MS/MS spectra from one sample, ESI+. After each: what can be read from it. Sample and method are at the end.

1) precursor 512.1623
- Large (25-100%): 153.018 [C7H5O4+], 171.029 [C7H7O5+], 297.061, 315.071 [C13H15O9+ (loss of C6H15NO6)]
- Small (0-25%): 85.029 [C4H5O2+], 86.097, 97.029 [C5H5O2+], 127.039 [C6H7O3+], 132.102, 145.049 [C6H9O4+], 150.865, 165.055, 182.080, 266.904, 293.155, 338.037, 338.075, 341.082, 342.087
Call: Composition C19H30NO15+; not identified further. Estimated probability 1.00. tR 1.9 min.

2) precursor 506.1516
- Large (25-100%): 139.039 [C7H7O3+], 157.050 [C7H9O4+], 301.092 [C13H17O8+], 319.102 [C13H19O9+ (loss of C7H9NO5)]
- Small (0-25%): 69.034 [C4H5O+], 81.034 [C5H5O+], 83.050 [C5H7O+], 85.029 [C4H5O2+], 93.034, 97.029 [C5H5O2+], 108.044, 109.029 [C6H5O2+], 111.038, 111.044 [C6H7O2+], 121.029 [C7H5O2+], 127.039 [C6H7O3+], 145.050 [C6H9O4+], 153.018 [C7H5O4+], 165.055 [C9H9O3+], 182.082 [C9H12NO3+], 255.087 [C12H15O6+], 263.791, 283.081 [C13H15O7+], 318.118, 408.229, 427.250
Call: Likely formula C20H24O14 ([M+NH4]+, ion C20H28NO14+). Estimated probability 0.99. tR 1.9 min.

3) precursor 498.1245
- Large (25-100%): 139.039 [C7H7O3+], 313.055 [C13H13O9+ (loss of C8H11NO4)]
- Small (0-25%): 123.904, 127.135, 233.044, 249.040 [C12H9O6+], 261.039 [C13H9O6+], 267.050 [C12H11O7+], 277.035 [C13H9O7+], 295.045 [C13H11O8+], 297.061 [C13H13O8+], 308.351, 337.988, 338.026, 409.052, 427.063, 445.077 [C21H17O11+ (loss of 2 H2O + NH3)], 463.086
Call: Likely formula C21H20O13 ([M+NH4]+, ion C21H24NO13+). Class: Flavonoids. Estimated probability 0.99. tR 2.4 min.
Structure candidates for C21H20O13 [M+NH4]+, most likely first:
- O=C1OC(C(O)CO)C2(O)Oc3cc(O)c4c(c3C12O)OC(c1cc(O)c(O)c(O)c1)C(O)C4 49%
- O=C1OC(C(O)COc2c(O)cc(O)c3c2OC(c2cc(O)c(O)c(O)c2)C(O)C3)C(O)=C1O 9%
- none of these 42%

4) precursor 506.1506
- Large (25-100%): 127.039 [C6H7O3+], 139.039 [C7H7O3+], 157.049 [C7H9O4+], 301.092 [C13H17O8+], 319.102 [C13H19O9+ (loss of C7H9NO5)]
- Small (0-25%): 69.034 [C4H5O+], 83.050 [C5H7O+], 85.029 [C4H5O2+], 93.034, 97.029 [C5H5O2+], 105.923, 109.029 [C6H5O2+], 111.044 [C6H7O2+], 121.029 [C7H5O2+], 145.050 [C6H9O4+], 204.202, 255.087 [C12H15O6+], 265.070, 283.081 [C13H15O7+]
Call: Composition C20H28NO14+; not identified further. Estimated probability 1.00. tR 2.4 min.

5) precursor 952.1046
- Large (25-100%): 277.034 [C13H9O7+], 303.014, 439.029 [C21H11O11+], 469.040 [C22H13O12+], 495.019
- Small (0-25%): 195.029 [C9H7O5+], 259.024, 275.019 [C13H7O7+], 276.027, 337.949 [C4H4NO17+], 427.033, 437.012, 441.045 [C21H13O11+], 451.028, 455.022, 467.023, 468.973 [C13H9O19+], 489.048 [C25H13O11+], 493.039 [C24H13O12+], 505.041 [C25H13O12+], 507.058, 517.040, 523.050, 535.050 [C26H15O13+], 553.060 [C26H17O14+], 597.052, 615.060, 633.071 [C27H21O18+]
Call: Composition C41H30NO26+; not identified further. Estimated probability 0.94. tR 3.1 min.

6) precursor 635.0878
- Large (25-100%): 153.018 [C7H5O4+], 277.034 [C13H9O7+]
- Small (0-25%): 127.039, 259.023, 303.014
Call: Composition C27H23O18+; not identified further. Estimated probability 1.00. tR 3.3 min.

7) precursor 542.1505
- Large (25-100%): 153.018 [C7H5O4+], 309.060 [C14H13O8+], 479.083 [C21H19O13+ (loss of C2H9NO)]
- Small (0-25%): 116.005, 154.860, 205.985, 268.139, 291.212, 325.977, 327.072 [C14H15O9+]
Call: Likely formula C23H24O14 ([M+NH4]+, ion C23H28NO14+). Estimated probability 0.98. tR 3.4 min.

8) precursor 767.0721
- Large (25-100%): 153.018 [C7H5O4+], 277.034 [C13H9O7+], 303.014, 453.009
- Small (0-25%): 61.988, 71.014, 81.034 [C5H5O+], 85.029 [C4H5O2+], 109.029 [C6H5O2+], 113.129, 127.039 [C6H7O3+], 169.890, 185.009, 287.019, 300.146, 303.048, 344.307, 384.987, 407.003, 435.001, 456.712, 471.023
Call: Composition C34H23O21+; not identified further. Estimated probability 0.94. tR 3.4 min.

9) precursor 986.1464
- Large (25-100%): 153.018 [C7H5O4+], 277.034 [C13H9O7+], 303.013
- Small (0-25%): 81.034, 109.029, 127.039 [C6H7O3+], 171.029, 259.023, 273.040, 276.026, 291.050 [C14H11O7+], 297.061 [C13H13O8+], 315.071 [C13H15O9+], 321.024 [C14H9O9+], 335.039 [C15H11O9+], 465.068, 617.078 [C27H21O17+], 937.090
Call: Likely formula C42H32O27 ([M+NH4]+, ion C42H36NO27+). Estimated probability 0.93. tR 3.7 min.
Structure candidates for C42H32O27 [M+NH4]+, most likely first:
- COC(=O)c1cc(O)c(O)c(O)c1Oc1cc(C(=O)OC2OC3COC(=O)c4cc(O)c(O)c(O)c4-c4c(cc(O)c(O)c4O)C(=O)OC3C(OC(=O)c3cc(O)c(O)c(O)c3)C2O)cc(O)c1O (in silico) 9%
- COC(=O)CC1C(=O)OC2C3COC(=O)c4cc(O)c(O)c(O)c4-c4c(cc(O)c(O)c4O)C(=O)OC2C(OC(=O)c2cc(O)c(O)c4c2C1C(O)C(=O)O4)C(OC(=O)c1cc(O)c(O)c(O)c1)O3 5%
- COC1OC2COC(=O)c3cc(O)c(O)c(O)c3-c3c(cc(O)c(O)c3O)C(=O)OC2C(OC(=O)c2cc(O)c(O)c(O)c2)C1OC(=O)c1cc(O)c(O)c(O)c1Oc1cc(C(=O)O)cc(O)c1O 4%
- none of these 82%

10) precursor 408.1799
- Large (25-100%): 159.084 [C8H15OS+], 162.022 [C5H8NO3S+], 262.111 [C11H20NO4S+ (loss of C5H10N2O3)]
- Small (0-25%): 55.055, 83.086 [C6H11+], 84.045, 116.017 [C4H6NOS+], 130.050, 144.011 [C5H6NO2S+], 176.111 [C8H18NOS+], 279.138 [C11H23N2O4S+ (loss of C5H7NO3)], 333.148 [C14H25N2O5S+ (loss of C2H5NO2)], 408.182 [C16H30N3O7S+ precursor]
Call: Likely formula C16H29N3O7S ([M+H]+, ion C16H30N3O7S+). Estimated probability 0.99. tR 3.8 min.
Structure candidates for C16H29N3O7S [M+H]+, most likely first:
- CCCC(CCO)SCC(NC(=O)CCC(N)C(=O)O)C(=O)NCC(=O)O 30%
- none of these 70%

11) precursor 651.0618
- Large (25-100%): 153.018 [C7H5O4+], 587.046 [C29H15O14+ (loss of CH2O2 + H2O)], 615.040
- Small (0-25%): 221.045 [C11H9O5+], 231.028, 236.835, 247.023, 259.023 [C13H7O6+], 329.029 [C16H9O8+], 359.040 [C17H11O9+], 365.028, 369.025, 379.001, 385.019, 393.023, 394.032, 407.037, 435.033, 444.452, 452.428, 541.036, 543.056 [C28H15O12+ (loss of C2H4O5)], 559.049, 571.050 [C29H15O13+ (loss of CH4O4)], 581.641, 597.034, 632.960, 633.049
Call: Likely formula C30H18O17 ([M+H]+, ion C30H19O17+). Estimated probability 0.96. tR 4.0 min.

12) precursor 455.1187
- Large (25-100%): 141.055 [C7H9O3+], 153.018 [C7H5O4+]
- Small (0-25%): 81.034, 85.029 [C4H5O2+], 97.029, 103.039, 109.029 [C6H5O2+], 127.039 [C6H7O3+], 165.055, 171.029 [C7H7O5+], 183.065 [C9H11O4+], 203.070, 207.066, 231.066 [C13H11O4+], 249.076, 255.049, 297.060 [C13H13O8+ (loss of C7H10O4)], 315.071 [C13H15O9+ (loss of C7H8O3)]
Call: Likely formula C20H22O12 ([M+H]+, ion C20H23O12+). Estimated probability 1.00. tR 4.0 min.
Structure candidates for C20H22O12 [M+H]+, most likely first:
- COc1cc(O)cc(OC2OC(COC(=O)c3cc(O)c(O)c(O)c3)C(O)C(O)C2O)c1 44%
- COc1cc(OC2OC(COC(=O)c3cc(O)c(O)c(O)c3)C(O)C(O)C2O)ccc1O 4%
- none of these 52%

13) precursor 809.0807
- Large (25-100%): 639.059 [C27H20NaO17+ (loss of C7H6O5)]
- Small (0-25%): 74.012, 81.033 [C5H5O+], 153.018 [C7H5O4+], 175.000 [C7H4NaO4+], 196.096, 281.223, 324.996, 337.052 [C13H14NaO9+], 337.911, 337.945, 487.052 [C22H15O13+], 536.244, 703.948, 742.221, 760.863
Call: Composition C34H26NaO22+; not identified further. Estimated probability 0.92. tR 4.0 min.

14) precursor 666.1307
- Large (25-100%): 153.018 [C7H5O4+], 309.060 [C14H13O8+]
- Small (0-25%): 51.981, 85.903, 96.979, 101.876, 191.879, 195.952, 305.028, 327.071 [C14H15O9+], 337.925, 337.960, 479.080, 631.092, 655.246
Call: Likely formula C28H24O18 ([M+NH4]+, ion C28H28NO18+). Class: Depsides and depsidones. Estimated probability 0.98. tR 4.0 min.

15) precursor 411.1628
- Large (25-100%): 203.053 [C6H12NaO6+], 411.161 [C18H28NaO9+ precursor]
- Small (0-25%): 95.081, 136.000, 137.112, 201.037 [C6H10NaO6+], 231.099 [C12H16NaO3+ (loss of C6H12O6)], 233.115 [C12H18NaO3+ (loss of C6H10O6)], 257.311, 367.173 [C17H28NaO7+ (loss of CO2)]
Call: Likely formula C18H28O9 ([M+Na]+, ion C18H28NaO9+). Estimated probability 0.98. tR 4.0 min.

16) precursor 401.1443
- Large (25-100%): 193.050 [C10H9O4+], 195.029 [C9H7O5+], 219.029 [C11H7O5+ (loss of C7H18O5)], 251.091 [C13H15O5+ (loss of C5H10O5)], 263.091 [C14H15O5+ (loss of C4H10O5)], 281.102 [C14H17O6+ (loss of C4H8O4)], 305.102 [C16H17O6+ (loss of C2H8O4)], 317.102 [C17H17O6+ (loss of CH8O4)], 347.112 [C18H19O7+ (loss of 3 H2O)]
- Small (0-25%): 71.050 [C4H7O+], 85.029 [C4H5O2+], 113.060 [C6H9O2+], 151.039 [C8H7O3+], 177.018 [C9H5O4+], 205.050 [C11H9O4+ (loss of C7H16O6)], 217.050 [C12H9O4+ (loss of C6H16O6)], 221.081 [C12H13O4+ (loss of C6H12O6)], 233.081 [C13H13O4+ (loss of C5H12O6)], 235.060 [C12H11O5+ (loss of C6H14O5)], 245.081, 249.039, 261.039, 279.050, 287.091 [C16H15O5+ (loss of C2H10O5)], 297.060 [C13H13O8+ (loss of C5H12O2)], 329.101, 365.123 [C18H21O8+ (loss of 2 H2O)], 401.144 [C18H25O10+ precursor]
Call: Likely formula C18H24O10 ([M+H]+, ion C18H25O10+). Estimated probability 0.97. tR 4.1 min.

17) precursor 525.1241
- Large (25-100%): 153.018 [C7H5O4+], 235.060 [C12H11O5+], 253.071 [C12H13O6+], 301.070 [C16H13O6+], 319.081 [C16H15O7+]
- Small (0-25%): 85.029 [C4H5O2+], 103.039 [C4H7O3+], 177.018 [C9H5O4+], 193.049 [C10H9O4+], 195.029 [C9H7O5+], 205.050 [C11H9O4+], 217.050 [C12H9O4+], 219.029 [C11H7O5+], 243.030, 255.050 [C11H11O7+], 259.060 [C14H11O5+], 261.039, 273.077, 277.071 [C14H13O6+], 283.060, 289.071 [C15H13O6+], 301.038, 337.092 [C16H17O8+ (loss of C7H8O6)], 355.102 [C16H19O9+ (loss of C7H6O5)], 489.103 [C23H21O12+ (loss of 2 H2O)]
Call: Likely formula C23H24O14 ([M+H]+, ion C23H25O14+). Estimated probability 0.97. tR 4.1 min.

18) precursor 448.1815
- Large (25-100%): 153.018 [C7H5O4+], 171.029 [C7H7O5+], 315.071 [C13H15O9+ (loss of C6H15NO2)]
- Small (0-25%): 85.029, 97.029 [C5H5O2+], 109.029, 127.039 [C6H7O3+], 145.050, 297.060
Call: Likely formula C19H26O11 ([M+NH4]+, ion C19H30NO11+). Estimated probability 1.00. tR 4.2 min.
Structure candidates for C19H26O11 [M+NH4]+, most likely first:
- O=C(OCC1OC(OC2CCCCC2O)C(O)C(O)C1O)c1cc(O)c(O)c(O)c1 (in silico) 17%
- none of these 83%

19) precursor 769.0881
- Large (25-100%): 153.018 [C7H5O4+]
- Small (0-25%): 127.039 [C6H7O3+], 277.035 [C13H9O7+], 303.014
Call: Composition C34H25O21+; not identified further. Estimated probability 0.98. tR 4.3 min.

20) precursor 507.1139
- Large (25-100%): 153.018 [C7H5O4+], 193.050 [C10H9O4+], 235.060 [C12H11O5+], 301.070 [C16H13O6+]
- Small (0-25%): 205.050 [C11H9O4+], 217.049, 259.060 [C14H11O5+], 283.059, 297.060, 319.082, 337.091
Call: Likely formula C23H22O13 ([M+H]+, ion C23H23O13+). Estimated probability 0.99. tR 4.5 min.
Structure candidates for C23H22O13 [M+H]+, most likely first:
- Cc1cc(=O)c2c(O)cc(O)c(C3OC(COC(=O)c4cc(O)c(O)c(O)c4)C(O)C(O)C3O)c2o1 15%
- Cc1cc(=O)c2c(O)c(C3OC(COC(=O)c4cc(O)c(O)c(O)c4)C(O)C(O)C3O)c(O)cc2o1 (in silico) 4%
- none of these 81%

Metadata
Sample origin: Myrtus communis
Instrument: Orbitrap Fusion
Material: leaf
Setting: botanical garden, adult live plants
Title: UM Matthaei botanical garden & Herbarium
Tags: Plant peptides
